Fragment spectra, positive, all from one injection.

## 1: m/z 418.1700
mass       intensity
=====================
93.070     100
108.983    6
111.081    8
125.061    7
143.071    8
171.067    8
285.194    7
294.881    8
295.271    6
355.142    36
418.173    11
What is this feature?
C18H28NO10+; most likely C18H24O10 as [M+NH4]+. No structure assigned. Another ion of the same compound would help confirm this. Estimated probability 0.91. RT 2.3 min.
Annotated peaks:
418.173 = C18H28NO10+ (precursor)
111.081 = C7H11O+
93.070 = C7H9+

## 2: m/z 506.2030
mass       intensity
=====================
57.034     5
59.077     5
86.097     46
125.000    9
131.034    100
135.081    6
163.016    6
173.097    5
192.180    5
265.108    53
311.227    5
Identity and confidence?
Ion formula C25H32NO10+; adduct and structure open. Estimated probability 0.96. RT 2.5 min.
Annotated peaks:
265.108 = C14H17O5+
135.081 = C9H11O+
131.034 = C5H7O4+
57.034 = C3H5O+

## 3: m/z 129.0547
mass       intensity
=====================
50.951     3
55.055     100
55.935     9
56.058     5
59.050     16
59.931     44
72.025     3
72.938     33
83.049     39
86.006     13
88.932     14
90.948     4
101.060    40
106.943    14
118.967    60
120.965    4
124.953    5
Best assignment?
Ion formula C6H9O3+; adduct and structure open. Another ion of the same compound would help confirm this. Estimated probability 0.93. RT 2.9 min.
Annotated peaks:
101.060 = C5H9O2+ (CO lost)
83.049 = C5H7O+ (CH2O2 lost)
59.050 = C3H7O+ (C3H2O2 lost)
55.055 = C4H7+ (C2H2O3 lost)

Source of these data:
MS platform: Q Exactive
Study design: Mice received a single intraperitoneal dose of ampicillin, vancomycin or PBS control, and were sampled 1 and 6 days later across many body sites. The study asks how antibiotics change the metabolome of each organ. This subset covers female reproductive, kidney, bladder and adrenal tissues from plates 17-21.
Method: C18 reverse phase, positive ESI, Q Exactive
Run type: blank
Title: ABX 3D Mouse Plates 17-21
MassIVE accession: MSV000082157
